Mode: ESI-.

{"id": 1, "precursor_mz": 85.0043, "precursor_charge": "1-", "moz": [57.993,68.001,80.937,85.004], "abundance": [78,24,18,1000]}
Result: Ion C2HN2O2-, likely [M-H]- of C2H2N2O2; structure open. (p = 0.99). RT 896 s. CE 35.
Assigned peaks: 85.004 C2HN2O2- (precursor); 68.001 C2N2O-•; 57.993 CNO2-
Possible structures for C2H2N2O2 [M-H]- (probability): 0.30 1-cyano-N-hydroxyformamide, N#CC(=O)NO; 0.09 Furoxan, [O-][n+]1ccno1; 0.61 something else

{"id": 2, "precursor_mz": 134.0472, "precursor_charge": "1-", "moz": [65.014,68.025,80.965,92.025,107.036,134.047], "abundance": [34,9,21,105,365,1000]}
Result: Best structure, with high confidence: Adenine, Nc1nc[nH]c2ncnc1-2 (C5H5N5, [M-H]-). (p = 0.95). RT 894 s. CE 35.
Assigned peaks: 134.047 C5H4N5- (precursor); 107.036 C4H3N4-; 92.025 C4H2N3-; 65.014 C3HN2-
Possible structures for C5H5N5 [M-H]- (probability): 0.95 Adenine, Nc1nc[nH]c2ncnc1-2; 0.05 something else

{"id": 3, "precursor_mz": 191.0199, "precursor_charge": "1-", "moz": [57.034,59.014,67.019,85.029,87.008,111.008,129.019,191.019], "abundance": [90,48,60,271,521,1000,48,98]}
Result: Citric acid, C6H8O7, [M-H]-, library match (level 2). SMILES O=C(O)CC(O)(CC(=O)O)C(=O)O. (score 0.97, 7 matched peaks). RT 899 s. CE 35.
Assigned peaks: 191.019 C6H7O7- (precursor); 129.019 C5H5O4-; 111.008 C5H3O3-; 87.008 C3H3O3-; 85.029 C4H5O2-; 67.019 C4H3O-; 59.014 C2H3O2- acetate or sugar cross-ring ion; 57.034 C3H5O-

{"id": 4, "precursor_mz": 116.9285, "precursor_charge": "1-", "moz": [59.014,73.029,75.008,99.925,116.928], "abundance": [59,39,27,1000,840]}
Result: Unknown. RT 895 s. CE 35.

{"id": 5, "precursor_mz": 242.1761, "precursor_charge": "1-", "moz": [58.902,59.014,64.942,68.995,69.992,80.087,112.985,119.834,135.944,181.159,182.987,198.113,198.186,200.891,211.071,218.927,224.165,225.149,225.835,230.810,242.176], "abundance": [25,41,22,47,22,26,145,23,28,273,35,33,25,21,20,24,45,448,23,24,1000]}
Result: Ion C13H24NO3-, likely [M-H]- of C13H25NO3; structure open. (p = 0.97). RT 899 s. CE 35.
Assigned peaks: 242.176 C13H24NO3- (precursor); 225.149 C13H21O3-; 224.165 C13H22NO2-; 198.186 C12H24NO-; 198.113 C10H16NO3-; 181.159 C12H21O-; 59.014 C2H3O2-
Possible structures for C13H25NO3 [M-H]- (probability): 0.18 13-amino-13-oxotridecanoic acid, NC(=O)CCCCCCCCCCCC(=O)O (in silico); 0.82 something else

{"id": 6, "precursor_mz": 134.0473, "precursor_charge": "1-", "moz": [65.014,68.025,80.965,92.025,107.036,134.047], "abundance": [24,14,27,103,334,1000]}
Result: Best structure, with high confidence: Adenine, Nc1nc[nH]c2ncnc1-2 (C5H5N5, [M-H]-). (p = 0.95). RT 899 s. CE 35.
Assigned peaks: 134.047 C5H4N5- (precursor); 107.036 C4H3N4-; 92.025 C4H2N3-; 65.014 C3HN2-
Possible structures for C5H5N5 [M-H]- (probability): 0.95 Adenine, Nc1nc[nH]c2ncnc1-2; 0.05 something else

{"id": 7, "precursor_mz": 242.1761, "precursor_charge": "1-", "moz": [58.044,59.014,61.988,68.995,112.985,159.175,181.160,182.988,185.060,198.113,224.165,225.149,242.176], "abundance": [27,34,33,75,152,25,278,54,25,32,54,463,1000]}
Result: Ion C13H24NO3-, likely [M-H]- of C13H25NO3; structure open. Likely class: Fatty Acyls. (p = 0.99). RT 894 s. CE 35.
Assigned peaks: 242.176 C13H24NO3- (precursor); 225.149 C13H21O3-; 224.165 C13H22NO2-; 198.113 C10H16NO3-; 181.160 C12H21O-; 159.175 C10H23O-; 59.014 C2H3O2-
Possible structures for C13H25NO3 [M-H]- (probability): 0.18 13-amino-13-oxotridecanoic acid, NC(=O)CCCCCCCCCCCC(=O)O (in silico); 0.82 something else

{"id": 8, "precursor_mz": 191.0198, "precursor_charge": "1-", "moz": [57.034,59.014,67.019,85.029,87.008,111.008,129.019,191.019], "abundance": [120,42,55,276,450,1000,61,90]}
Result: C6H8O7, seen as [M-H]-. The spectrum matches Citric acid, O=C(O)CC(O)(CC(=O)O)C(=O)O (MSI level 2). A positional isomer or stereoisomer could give the same spectrum. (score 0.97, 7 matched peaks). RT 894 s. CE 35.
Assigned peaks: 191.019 C6H7O7- (precursor); 129.019 C5H5O4-; 111.008 C5H3O3-; 87.008 C3H3O3-; 85.029 C4H5O2-; 67.019 C4H3O-; 59.014 C2H3O2- acetate or sugar cross-ring ion; 57.034 C3H5O-

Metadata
Species: Homo sapiens
MS platform: Thermo Orbitrap Fusion Lumos Tribrid
Clinical group: leukemia
Material: pre-infusion CD19 CAR-T cells
Method: HILIC negative mode
Sample: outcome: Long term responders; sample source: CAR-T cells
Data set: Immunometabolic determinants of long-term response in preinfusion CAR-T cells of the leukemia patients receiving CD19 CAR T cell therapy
